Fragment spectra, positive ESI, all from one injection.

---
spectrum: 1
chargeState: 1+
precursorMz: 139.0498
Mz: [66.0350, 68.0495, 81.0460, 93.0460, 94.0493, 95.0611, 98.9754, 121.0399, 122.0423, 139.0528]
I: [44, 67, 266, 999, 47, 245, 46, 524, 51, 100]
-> [M+H]+, C6H6N2O2, O=C(O)C=Cc1c[nH]cn1, Urocanic acid [level 2]. Class: Organoheterocyclic compounds > Azoles. Retention time: 0.3 min.
Annotated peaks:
- 66.0350: C4H4N+ (loss of C2H3NO2)
- 68.0495: C4H6N+ (loss of C2HNO2)
- 93.0460: C5H5N2+ (loss of CH2O2)
- 95.0611: C5H7N2+ (loss of CO2)
- 121.0399: C6H5N2O+ (loss of H2O)

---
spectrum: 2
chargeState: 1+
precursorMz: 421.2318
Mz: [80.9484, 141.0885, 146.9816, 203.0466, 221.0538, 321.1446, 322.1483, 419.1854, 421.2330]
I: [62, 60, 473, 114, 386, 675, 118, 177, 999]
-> C18H39NaO7P+; most likely C18H39O7P as [M+Na]+. No structure assigned. Likely class: Organic phosphoric acids and derivatives. Retention time: 7.4 min.
Possible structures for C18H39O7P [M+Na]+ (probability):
- Tri(butoxyethyl)phosphate, CCCCOCCOP(=O)(OCCOCCCC)OCCOCCCC 0.17
- something else 0.83
Annotated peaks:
- 141.0885: C6H14NaO2+
- 146.9816: C2H5NaO4P+
- 221.0538: C6H15NaO5P+
- 321.1446: C12H27NaO6P+
- 421.2330: precursor

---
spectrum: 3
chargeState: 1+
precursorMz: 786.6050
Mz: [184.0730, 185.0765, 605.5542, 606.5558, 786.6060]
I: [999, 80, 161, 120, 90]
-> [M+H]+ of PC 36:2, C44H84NO8P (rule-based lipid annotation). Retention time: 8.3 min.
Annotated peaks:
- 184.0730: C5H15NO4P+
- 606.5558: C35H77NO4P+
- 786.6060: precursor

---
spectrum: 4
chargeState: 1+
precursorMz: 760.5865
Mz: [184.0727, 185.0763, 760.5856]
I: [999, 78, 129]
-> C42H83NO8P+; most likely C42H82NO8P as [M+H]+. No structure assigned. Likely class: Glycerophospholipids. Retention time: 8.4 min.
Annotated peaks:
- 184.0727: C5H15NO4P+
- 760.5856: precursor

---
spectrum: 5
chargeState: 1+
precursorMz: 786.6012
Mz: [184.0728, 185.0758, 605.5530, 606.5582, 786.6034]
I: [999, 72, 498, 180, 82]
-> Lipid: PC 36:2 (C44H84NO8P, [M+H]+). Only the total of carbons and double bonds is known. Retention time: 9.1 min.
Annotated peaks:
- 184.0728: C5H15NO4P+
- 605.5530: C39H73O4+
- 786.6034: precursor

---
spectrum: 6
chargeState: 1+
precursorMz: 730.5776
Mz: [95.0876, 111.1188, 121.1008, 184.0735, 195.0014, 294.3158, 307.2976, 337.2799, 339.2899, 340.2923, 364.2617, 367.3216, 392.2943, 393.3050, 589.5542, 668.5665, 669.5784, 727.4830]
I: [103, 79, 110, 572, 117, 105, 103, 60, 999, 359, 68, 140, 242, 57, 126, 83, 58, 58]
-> The ion is C41H81NO7P+. Likely class: Glycerophospholipids. Retention time: 9.1 min.
Annotated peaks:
- 121.1008: C9H13+
- 184.0735: C5H15NO4P+
- 294.3158: C20H40N+
- 307.2976: C21H39O+
- 339.2899: C21H39O3+
- 367.3216: C23H43O3+
- 589.5542: C39H73O3+

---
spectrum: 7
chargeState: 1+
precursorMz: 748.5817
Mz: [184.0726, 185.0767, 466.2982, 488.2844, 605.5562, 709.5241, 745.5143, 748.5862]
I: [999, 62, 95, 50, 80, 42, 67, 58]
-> Level 3: PC 33:0 | C41H82NO8P | [M+H]+. Only the total of carbons and double bonds is known. Retention time: 9.2 min.
Annotated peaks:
- 184.0726: C5H15NO4P+
- 748.5862: precursor

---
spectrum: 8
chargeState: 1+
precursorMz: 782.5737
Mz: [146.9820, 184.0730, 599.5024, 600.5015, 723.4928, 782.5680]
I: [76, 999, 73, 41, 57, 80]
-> The ion is C42H82NNaO8P+. Likely class: Glycerophospholipids. Retention time: 9.3 min.
Annotated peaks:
- 146.9820: C2H5NaO4P+
- 723.4928: C39H73NaO8P+ (loss of C3H9N)
- 782.5680: precursor

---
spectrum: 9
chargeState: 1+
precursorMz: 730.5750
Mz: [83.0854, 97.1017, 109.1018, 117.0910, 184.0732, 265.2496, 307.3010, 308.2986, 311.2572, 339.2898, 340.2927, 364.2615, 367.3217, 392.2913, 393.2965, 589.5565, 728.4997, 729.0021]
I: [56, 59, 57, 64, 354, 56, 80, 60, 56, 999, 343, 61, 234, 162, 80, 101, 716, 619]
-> The ion is C41H81NO7P+. Likely class: Glycerophospholipids. Retention time: 9.7 min.
Annotated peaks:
- 83.0854: C6H11+
- 97.1017: C7H13+
- 109.1018: C8H13+
- 117.0910: C6H13O2+
- 184.0732: C5H15NO4P+
- 307.3010: C21H39O+
- 311.2572: C19H35O3+
- 339.2898: C21H39O3+
- 367.3217: C23H43O3+
- 392.2913: C20H43NO4P+
- 589.5565: C39H73O3+

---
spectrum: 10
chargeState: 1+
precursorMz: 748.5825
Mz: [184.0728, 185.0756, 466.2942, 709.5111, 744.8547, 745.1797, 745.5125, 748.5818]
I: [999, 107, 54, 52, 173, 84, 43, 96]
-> [M+H]+ of PC 33:0, C41H82NO8P (rule-based lipid annotation). Retention time: 9.7 min.
Annotated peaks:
- 184.0728: C5H15NO4P+
- 466.2942: C22H45NO7P+
- 748.5818: precursor

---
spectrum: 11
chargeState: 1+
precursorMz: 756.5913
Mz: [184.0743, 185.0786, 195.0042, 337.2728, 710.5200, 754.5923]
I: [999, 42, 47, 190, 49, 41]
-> Precursor ion composition C43H83NO7P+; no structure assigned. Retention time: 9.9 min.
Annotated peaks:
- 184.0743: C5H15NO4P+
- 195.0042: C5H8O6P+
- 337.2728: C21H37O3+

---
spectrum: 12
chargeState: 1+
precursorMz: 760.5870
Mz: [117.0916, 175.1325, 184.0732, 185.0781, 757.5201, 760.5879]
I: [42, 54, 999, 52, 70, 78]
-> Fragments are those of a phosphatidylcholine. Mass fits PC 34:1, C42H82NO8P, as [M+H]+. Sum composition; the individual chains are not resolved. Retention time: 10.3 min.
Annotated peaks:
- 117.0916: C6H13O2+
- 175.1325: C9H19O3+
- 184.0732: C5H15NO4P+
- 760.5879: precursor

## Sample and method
Source: Homo sapiens
Mass spectrometer: maXis
Preparation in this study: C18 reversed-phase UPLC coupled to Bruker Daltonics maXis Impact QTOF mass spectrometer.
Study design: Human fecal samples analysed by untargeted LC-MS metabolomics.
Material: feces
Method: C18 reversed-phase UPLC, Bruker maXis Impact QTOF
Title: ONR - Human- QTOF
Repository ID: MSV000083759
